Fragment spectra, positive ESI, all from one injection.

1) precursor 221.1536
67.0549 328 C5H7+
95.0862 322 C7H11+
105.0703 473 C8H9+
119.0859 702 C9H11+
133.1013 391 C10H13+
147.0804 321 C10H11O+
161.1326 871 C12H17+
175.1482 542 C13H19+
203.1436 363 C14H19O+
221.1533 999 C14H21O2+ (precursor)
Result: Composition C14H21O2+; not identified further. It comes off at 3.4 min.

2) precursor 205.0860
117.0703 33
131.0858 62 C10H11+
145.0649 999 C10H9O+
145.1014 74
146.0594 31
159.0803 182 C11H11O+
159.1168 57
187.0755 320 C12H11O2+
187.1119 48
205.0859 378 C12H13O3+ (precursor)
Result: Composition C12H13O3+; not identified further. It comes off at 3.3 min.

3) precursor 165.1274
81.0705 292 C6H9+
91.0547 146 C7H7+
93.0704 204 C7H9+
105.0703 270 C8H9+
107.0859 166 C8H11+
109.0651 133 C7H9O+
119.0858 288 C9H11+
121.1014 360 C9H13+
147.1168 677 C11H15+
165.1275 999 C11H17O+ (precursor)
Result: Composition C11H17O+; not identified further. Likely class: Organooxygen compounds. It comes off at 3.3 min.

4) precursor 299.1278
107.0495 937 C7H7O+
133.0649 372 C9H9O+
145.0647 249 C10H9O+
145.1009 154
161.0597 205 C10H9O2+
187.0753 379 C12H11O2+
211.1487 160
253.1952 541
263.1066 999 C18H15O2+
281.1172 986 C18H17O3+
Result: C18H18O4, [M+H]+: Enterolactone or an isomer (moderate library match). O=C1OCC(Cc2cccc(O)c2)C1Cc1cccc(O)c1. Belongs to Furanoid lignans. It comes off at 3.2 min.

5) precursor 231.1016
93.0705 55 C7H9+
107.0495 450 C7H7O+ hydroxybenzyl
109.0651 64 C7H9O+ (piece *Cc1ccc(O)cc1)
121.0650 591 C8H9O+ (piece *CCc1ccc(O)cc1)
123.0443 41 C7H7O2+ (piece *Cc1cc(O)cc(O)c1)
125.0599 64 C7H9O2+ (piece *Cc1cc(O)cc(O)c1)
137.0598 999 C8H9O2+ (piece *CCc1cc(O)cc(O)c1)
171.1170 65
185.1326 39
231.1018 183 C14H15O3+ (precursor)
Result: Level 2: Dihydroresveratrol | C14H14O3 | [M+H]+ | Oc1ccc(CCc2cc(O)cc(O)c2)cc1. Class: Stilbenes. It comes off at 3.5 min.

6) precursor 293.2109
81.0705 228 C6H9+
93.0704 214 C7H9+
107.0859 429 C8H11+
123.0805 367 C8H11O+
135.0805 400 C9H11O+
137.0962 402 C9H13O+
151.1118 302 C10H15O+
153.0910 999 C9H13O2+
275.2004 305 C18H27O2+
293.2103 717 C18H29O3+ (precursor)
Result: Composition C18H29O3+; not identified further. It comes off at 3.6 min.

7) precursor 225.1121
70.0658 98
81.0341 152 C5H5O+
110.0715 276
115.0546 165 C9H7+
137.0598 999 C8H9O2+
161.0959 248 C11H13O+
169.1010 97
179.1068 378 C11H15O2+
197.0967 159
207.1006 282
Result: C12H17O4+; most likely C12H16O4 as [M+H]+. No structure assigned. It comes off at 3.3 min.

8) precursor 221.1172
67.0549 244 C5H7+
93.0704 242 C7H9+
105.0704 250 C8H9+
119.0858 414 C9H11+
133.1015 331 C10H13+
161.0962 604 C11H13O+
161.1328 400
175.1116 278 C12H15O+
203.1433 276
221.1169 999 C13H17O3+ (precursor)
Result: Composition C13H17O3+; not identified further. It comes off at 3.4 min.

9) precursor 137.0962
67.0549 365 C5H7+
81.0705 201 C6H9+
91.0547 330 C7H7+
93.0703 250 C7H9+
95.0496 326 C6H7O+
95.0860 179 C7H11+
109.1015 278 C8H13+
119.0858 262 C9H11+
128.9508 250
137.0962 999 C9H13O+ (precursor)
Result: Composition C9H13O+; not identified further. Possibly formed in the source. It comes off at 3.4 min.

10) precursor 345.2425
81.0706 155 C6H9+
93.0704 124 C7H9+
95.0860 131 C7H11+
107.0860 172 C8H11+
145.1014 221 C11H13+
253.1959 444 C19H25+
327.1662 266
327.2315 999 C22H31O2+
328.2350 131
345.2414 345 C22H33O3+ (precursor)
Result: Composition C22H33O3+; not identified further. It comes off at 3.3 min.

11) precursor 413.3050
81.0705 236
109.1016 434 C8H13+
157.1009 166 C12H13+
159.1167 188 C12H15+
182.1177 266
251.1793 280 C19H23+
307.2012 201
377.2841 509 C27H37O+
395.2950 790 C27H39O2+
413.3049 999 C27H41O3+ (precursor)
Result: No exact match. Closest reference: 5beta-Bufol, CC(CCCC(C)(O)CO)C1CCC2C3C(O)CC4CC(O)CCC4(C)C3CC(O)C12C ([M+H-2H2O]+ 417.3363), shifted by -4.0313 (-H4). That gives C27H41O3+. The scaffold is a hypothesis. It comes off at 3.4 min.

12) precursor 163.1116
79.0548 109 C6H7+
81.0705 127 C6H9+
91.0548 122 C7H7+
93.0703 236 C7H9+
107.0859 196 C8H11+
121.1013 158 C9H13+
135.0805 126 C9H11O+
135.1167 177 C10H15+
145.1012 191 C11H13+
163.1117 999 C11H15O+ (precursor)
Result: Composition C11H15O+; not identified further. It comes off at 3.5 min.

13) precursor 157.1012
56.9657 61
106.9924 39
110.0717 49
115.9642 79
125.0028 59
128.0622 43
129.0700 464 C10H9+
142.0778 151 C11H10+•
143.0542 57
157.1012 999 C12H13+ (precursor)
Result: Composition C12H13+; not identified further. It comes off at 3.3 min.

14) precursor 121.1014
67.0550 148 C5H7+
79.0549 647 C6H7+
91.0547 264 C7H7+
93.0704 999 C7H9+
95.0496 203
97.0080 257
103.0546 118
105.0702 216 C8H9+
116.9665 80
121.1014 807 C9H13+ (precursor)
Result: Composition C9H13+; not identified further. It comes off at 3.4 min.

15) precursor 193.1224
91.0547 248 C7H7+
105.0705 362 C8H9+
119.0856 279 C9H11+
133.1014 554 C10H13+
135.0443 824 C8H7O2+
147.1168 999 C11H15+
157.1012 243 C12H13+
165.1278 223 C11H17O+
175.1121 556 C12H15O+
193.1224 856 C12H17O2+ (precursor)
Result: Composition C12H17O2+; not identified further. It comes off at 3.4 min.

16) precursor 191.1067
93.0703 136 C7H9+
107.0859 122 C8H11+
119.0858 118 C9H11+
121.1014 145 C9H13+
131.0857 222 C10H11+
135.1169 171 C10H15+
145.1011 398 C11H13+
163.1117 785 C11H15O+
173.0962 355 C12H13O+
191.1067 999 C12H15O2+ (precursor)
Result: Composition C12H15O2+; not identified further. It comes off at 3.5 min.

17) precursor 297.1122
105.0701 45 C8H9+
107.0495 52 C7H7O+
123.0443 36 C7H7O2+
133.0648 999 C9H9O+
134.0681 38
149.0597 152 C9H9O2+
165.0547 122 C9H9O3+
251.1803 57
279.1011 105 C18H15O3+
297.1114 276 C18H17O4+ (precursor)
Result: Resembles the [M+H-H2O]+ spectrum of Enterolactone (O=C1OCC(Cc2cccc(O)c2)C1Cc1cccc(O)c1, m/z 281.1172); the precursor differs by +O. That gives C18H17O4+. Likely change: an extra oxygen (hydroxylated or oxidized form). Treat the relationship as a lead only. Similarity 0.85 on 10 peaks. It comes off at 3.6 min.

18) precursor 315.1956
95.0860 177 C7H11+
107.0858 201 C8H11+
147.0804 189 C10H11O+
149.0961 326 C10H13O+
171.0806 230
175.1118 305 C12H15O+
227.1430 522 C16H19O+
251.1794 205 C19H23+
269.1898 999 C19H25O+
315.1954 972 C20H27O3+ (precursor)
Result: Level 3: related to the [M+H-H2O]+ ion of 7-hydroxy-1,4a-dimethyl-9-oxo-7-propan-2-yl-2,3,4,4b,5,6,10,10a-octahydrophenanthrene-1-carboxylic acid, CC(C)C1(O)C=C2C(=O)CC3C(C)(C(=O)O)CCCC3(C)C2CC1, with -H2 (-2.0157 Da). Ion formula C20H27O3+. The link is tentative. It comes off at 3.5 min.

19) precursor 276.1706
94.0657 75 C6H8N+
95.0608 557 C5H7N2+
138.1277 168 C9H16N+
150.1279 205 C10H16N+
162.1025 85 C9H12N3+
188.1433 92 C13H18N+
232.1808 999 C14H22N3+
233.1839 64
259.1327 56
276.1685 81 C15H22N3O2+ (precursor)
Result: Composition C15H22N3O2+; not identified further. It comes off at 3.4 min.
Ranked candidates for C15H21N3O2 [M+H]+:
CCCCCc1cccn1C(Cc1cnc[nH]1)C(=O)O (in silico) (12%)
something else (88%)

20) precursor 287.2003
81.0705 143 C6H9+
95.0860 249 C7H11+
107.0856 142 C8H11+
133.1012 186 C10H13+
147.1167 187 C11H15+
199.1485 145 C15H19+
241.1585 145 C17H21O+
241.1952 395 C18H25+
269.1902 330 C19H25O+
287.2003 999 C19H27O2+ (precursor)
Result: Composition C19H27O2+; not identified further. It comes off at 3.6 min.

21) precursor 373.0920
123.0443 205 C7H7O2+
137.0599 230 C8H9O2+
148.0520 460 C9H8O2+•
149.0604 314 C9H9O2+
161.0233 165 C9H5O3+
179.0338 161 C9H7O4+
207.0286 999 C10H7O5+
209.0444 397 C10H9O5+
343.0809 448 C18H15O7+
373.0921 598 C19H17O8+ (precursor)
Result: C19H17O8+; most likely C19H16O8 as [M+H]+. No structure assigned. Likely class: Coumarinolignans. It comes off at 3.4 min.
Ranked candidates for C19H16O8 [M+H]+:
COc1c2c(cc3ccc(=O)oc13)OC(c1ccc(O)c(O)c1)C(CO)O2 (14%)
COc1cc2ccc(=O)oc2c2c1OC(c1ccc(O)c(O)c1)C(CO)O2 (in silico) (5%)
COc1cc2ccc(=O)oc2c2c1OC(CO)C(c1ccc(O)c(O)c1)O2 (in silico) (3%)
something else (78%)

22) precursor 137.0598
55.9352 76
67.0550 77 C5H7+
79.0548 53 C6H7+
81.0341 58 C5H5O+
81.0705 126 C6H9+
91.0548 55 C7H7+
95.0861 115
109.0652 180 C7H9O+
128.9507 117
137.0598 999 C8H9O2+ (precursor)
Result: Composition C8H9O2+; not identified further. It comes off at 3.3 min.

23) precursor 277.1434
107.0859 158 C8H11+
135.0806 999 C9H11O+
161.0594 227 C10H9O2+
163.0752 750 C10H11O2+
199.1113 160 C14H15O+
213.1276 295 C15H17O+
231.1379 234 C15H19O2+
241.1216 384
259.1331 453 C16H19O3+
277.1434 830 C16H21O4+ (precursor)
Result: Composition C16H21O4+; not identified further. It comes off at 3.3 min.

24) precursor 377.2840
81.0704 234 C6H9+
107.0860 119 C8H11+
109.1016 167 C8H13+
157.1012 222 C12H13+
195.1167 123 C15H15+
223.1478 225 C17H19+
249.1633 126 C19H21+
251.1799 253 C19H23+
359.2722 122
377.2828 999 C27H37O+ (precursor)
Result: Composition C27H37O+; not identified further. Likely class: Steroids and steroid derivatives. It comes off at 3.4 min.

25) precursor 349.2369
95.0862 180 C7H11+
105.0703 230 C8H9+
107.0859 235 C8H11+
147.1169 532 C11H15+
225.1637 256
243.1744 399 C17H23O+
289.1797 999 C18H25O3+
313.2159 171 C21H29O2+
331.2275 218 C21H31O3+
349.2379 617 C21H33O4+ (precursor)
Result: Composition C21H33O4+; not identified further. It comes off at 3.3 min.

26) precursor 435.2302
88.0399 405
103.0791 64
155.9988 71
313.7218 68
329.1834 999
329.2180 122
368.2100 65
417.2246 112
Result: No confident match or formula. It comes off at 3.4 min.

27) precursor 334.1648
95.0859 141 C7H11+
107.0494 304 C7H7O+
133.0649 490 C9H9O+
187.0750 215 C12H11O2+
205.0864 147 C12H13O3+
234.1477 207
263.1065 168 C18H15O2+
281.1171 999 C18H17O3+
315.1941 253
316.1962 226
Result: C18H24NO5+; most likely C18H20O5 as [M+NH4]+. No structure assigned. It comes off at 3.3 min.

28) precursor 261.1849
95.0861 209 C7H11+
119.0858 284 C9H11+
145.1009 175 C11H13+
147.1166 217 C11H15+
159.1167 322 C12H15+
201.1633 171 C15H21+
215.1435 220 C15H19O+
215.1790 487 C16H23+
243.1746 214 C17H23O+
261.1850 999 C17H25O2+ (precursor)
Result: Composition C17H25O2+; not identified further. It comes off at 3.6 min.

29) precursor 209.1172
81.0704 308 C6H9+
93.0702 205 C7H9+
95.0859 169 C7H11+
111.0443 411 C6H7O2+
145.1016 225 C11H13+
149.0961 290 C10H13O+
163.1117 481 C11H15O+
173.0965 185 C12H13O+
191.1065 792 C12H15O2+
209.1166 999 C12H17O3+ (precursor)
Result: Composition C12H17O3+; not identified further. It comes off at 3.5 min.

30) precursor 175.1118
67.0550 61 C5H7+
91.0547 122 C7H7+
105.0703 107 C8H9+
119.0858 153 C9H11+
129.0701 112 C10H9+
131.0858 84 C10H11+
133.1012 76 C10H13+
147.1168 121 C11H15+
157.1012 351 C12H13+
175.1117 999 C12H15O+ (precursor)
Result: Composition C12H15O+; not identified further. It comes off at 3.3 min.

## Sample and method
Sample origin: Rattus norvegicus
Instrument: Q Exactive
Study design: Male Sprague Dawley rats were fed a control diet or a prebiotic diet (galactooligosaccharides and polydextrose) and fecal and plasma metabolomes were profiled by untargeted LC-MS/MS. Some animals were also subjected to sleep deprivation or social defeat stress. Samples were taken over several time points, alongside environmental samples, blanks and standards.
This injection: time: time point 2; strain: Sprague Dawley; method: C18 reverse phase, positive mode, Q Exactive; treatment: control diet; extract: methanol-water methanol-water (1:1); latitude and longitude as deposited: 42.06 N, 87.67 W; material: feces
Project: ONR Primary - Stool and Plasma
Accession: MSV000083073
